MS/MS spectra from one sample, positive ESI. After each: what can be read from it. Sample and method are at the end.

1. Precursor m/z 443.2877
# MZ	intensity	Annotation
86.097	189	C5H12N+
116.071	44	C5H10NO2+
187.144	216	C9H19N2O2+
215.139	51	C10H19N2O3+
229.155	1000	C11H21N2O3+
Interpretation: Likely formula C21H38N4O6 ([M+H]+, ion C21H39N4O6+). RT = 2.6 min

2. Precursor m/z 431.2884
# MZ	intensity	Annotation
86.097	1000	C5H12N+
129.102	43	C6H13N2O+
132.102	129	C6H14NO2+
143.118	42	C7H15N2O+
159.113	154	C7H15N2O2+
173.129	295	C8H17N2O2+
185.165	542	C10H21N2O+
187.108	116	C8H15N2O3+
201.123	187	C9H17N2O3+
213.160	174	C11H21N2O2+
219.134	322	C9H19N2O4+
231.171	117	C11H23N2O3+
245.186	104	C12H25N2O3+
300.192	59	C14H26N3O4+
Interpretation: Likely formula C20H38N4O6 ([M+H]+, ion C20H39N4O6+). Likely class: Polypeptides. RT = 2.6 min

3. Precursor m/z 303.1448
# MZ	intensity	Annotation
83.060	41	C4H7N2+
84.081	74	C5H10N+
86.097	99	C5H12N+
110.071	1000	C5H8N3+
120.081	115	C8H10N+
129.102	43	C6H13N2O+
138.066	53	C6H8N3O+
156.077	77	C6H10N3O2+
257.141	59	C14H17N4O+
285.135	110	C15H17N4O2+
303.145	140	precursor
Interpretation: Ion formula C15H19N4O3+; adduct and structure open. Likely class: Carboxylic acids and derivatives. RT = 2.6 min

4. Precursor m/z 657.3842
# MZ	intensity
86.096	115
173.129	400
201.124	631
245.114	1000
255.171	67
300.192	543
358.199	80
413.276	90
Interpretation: No confident match or formula. RT = 2.6 min

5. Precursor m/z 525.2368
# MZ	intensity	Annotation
86.096	61	C5H12N+
102.055	131	C4H8NO2+
104.053	968	C4H10NS+
120.081	172	C8H10N+
166.086	349	C9H12NO2+
167.082	102	C8H11N2O2+
183.113	50	C9H15N2O2+
185.093	75	C8H13N2O3+
201.124	675	C9H17N2O3+
229.119	1000	C10H17N2O4+
233.095	64
249.124	78	C13H17N2O3+
297.127	589
360.160	52
Interpretation: Likely formula C24H36N4O7S ([M+H]+, ion C24H37N4O7S+). RT = 2.7 min.
Possible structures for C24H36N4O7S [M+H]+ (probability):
- CSCCC(NC(=O)C(CCC(=O)O)NC(=O)C(N)C(C)C)C(=O)NC(Cc1ccccc1)C(=O)O (in silico) 0.16
- something else 0.84

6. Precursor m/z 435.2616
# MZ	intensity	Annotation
86.097	1000	C5H12N+
120.081	106	C8H10N+
166.086	146	C9H12NO2+
177.103	83	C10H13N2O+
185.165	967	C10H21N2O+
213.160	325	C11H21N2O2+
223.108	200	C11H15N2O3+
270.182	45	C13H24N3O3+
435.259	176	precursor
Interpretation: Likely formula C22H34N4O5 ([M+H]+, ion C22H35N4O5+). Likely class: Polypeptides. RT = 2.7 min

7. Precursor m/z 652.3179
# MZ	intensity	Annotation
84.045	59	C4H6NO+
84.081	49	C5H10N+
86.097	337	C5H12N+
88.039	125	C3H6NO2+
102.055	89	C4H8NO2+
120.081	75	C8H10N+
129.066	157	C5H9N2O2+
136.076	1000	C8H10NO+
169.133	67	C9H17N2O+
197.128	518	C10H17N2O2+
201.124	79	C9H17N2O3+
215.140	292	C10H19N2O3+
225.125	228	C14H15N3+•
229.119	83	C10H17N2O4+
251.103	424	C12H15N2O4+
279.098	144	C13H15N2O5+
295.166	113	C15H23N2O4+
312.155	54	C14H22N3O5+
340.150	324	C15H22N3O6+
350.650	49
354.361	44
356.144	45	C27H18N+
358.161	149
493.232	90
Interpretation: Likely formula C30H45N5O11 ([M+H]+, ion C30H46N5O11+). Likely class: Polypeptides. RT = 2.7 min

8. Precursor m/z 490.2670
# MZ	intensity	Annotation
84.081	40	C5H10N+
86.097	205	C5H12N+
120.081	60	C8H10N+
129.103	43	C6H13N2O+
141.103	58	C7H13N2O+
155.118	55	C8H15N2O+
183.112	59	C9H15N2O2+
200.140	230	C9H18N3O2+
228.135	45	C10H18N3O3+
231.098	55	C9H15N2O5+
263.139	1000	C14H19N2O3+
Interpretation: Likely formula C24H35N5O6 ([M+H]+, ion C24H36N5O6+). RT = 2.7 min.
Possible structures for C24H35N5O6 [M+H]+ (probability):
- CCC(C)C(NC(=O)C(N)CC(N)=O)C(=O)N1CCCC1C(=O)NC(Cc1ccccc1)C(=O)O (in silico) 0.09
- CC(C)CC(NC(=O)C(N)CC(N)=O)C(=O)N1CCCC1C(=O)NC(Cc1ccccc1)C(=O)O (in silico) 0.04
- something else 0.87

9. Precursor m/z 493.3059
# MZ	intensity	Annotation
86.097	509	C5H12N+
120.081	546	C8H10N+
132.102	43	C6H14NO2+
136.076	1000	C8H10NO+
185.165	77	C10H21N2O+
199.181	155	C11H23N2O+
219.150	49	C13H19N2O+
227.175	81	C12H23N2O2+
231.171	408	C11H23N2O3+
233.168	82	C11H25N2OS+
235.144	966	C13H19N2O2+
247.111	222
249.124	74	C13H17N2O3+
261.160	77	C15H21N2O2+
263.139	776	C14H19N2O3+
267.134	120	C13H19N2O4+
362.209	113
Interpretation: Ion formula C22H45N4O6S+; adduct and structure open. Another ion of the same compound would help confirm this. RT = 2.7 min

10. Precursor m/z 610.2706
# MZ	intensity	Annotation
86.097	175	C5H12N+
102.055	53	C4H8NO2+
120.081	1000	C8H10N+
126.055	107	C6H8NO2+
132.102	80	C6H14NO2+
136.076	104	C8H10NO+
154.050	158	C7H8NO3+
171.077	81	C7H11N2O3+
189.087	519	C7H13N2O4+
201.124	86	C9H17N2O3+
217.081	639	C8H13N2O5+
217.098	85	C12H13N2O2+
235.107	153	C10H13N5O2+•
247.129	135	C10H19N2O5+
255.149	42	C16H19N2O+
263.103	411	C13H15N2O4+
364.151	48	C17H22N3O6+
394.198	138	C19H28N3O6+
479.177	55	C21H27N4O9+
Interpretation: Likely formula C27H39N5O11 ([M+H]+, ion C27H40N5O11+). RT = 2.7 min

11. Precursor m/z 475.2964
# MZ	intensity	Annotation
86.097	1000	C5H12N+
104.053	252	C4H10NS+
116.071	47	C5H10NO2+
120.081	80	C8H10N+
150.059	107	C5H12NO2S+
185.165	256	C10H21N2O+
199.180	254	C11H23N2O+
213.160	211	C11H21N2O2+
215.139	93	C10H19N2O3+
227.176	161	C12H23N2O2+
229.155	148	C11H21N2O3+
233.165	87	C14H21N2O+
249.127	220
261.160	91	C15H21N2O2+
263.142	212	C11H23N2O3S+
Interpretation: Likely formula C22H42N4O5S ([M+H]+, ion C22H43N4O5S+). RT = 2.8 min

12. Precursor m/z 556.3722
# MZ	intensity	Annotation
86.097	366	C5H12N+
199.108	44	C9H15N2O3+
199.181	281	C11H23N2O+
217.119	1000	C9H17N2O4+
227.176	255	C12H23N2O2+
330.202	95	C15H28N3O5+
Interpretation: Likely formula C27H49N5O7 ([M+H]+, ion C27H50N5O7+). Likely class: Polypeptides. RT = 2.8 min

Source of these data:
Species: Bacillus subtilis
Acquired on: Q Exactive
Preparation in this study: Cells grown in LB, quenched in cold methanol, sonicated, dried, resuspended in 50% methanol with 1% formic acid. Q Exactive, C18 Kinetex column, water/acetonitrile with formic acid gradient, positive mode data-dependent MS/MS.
Title: Bacillus-Fungus interaction IV
Tags: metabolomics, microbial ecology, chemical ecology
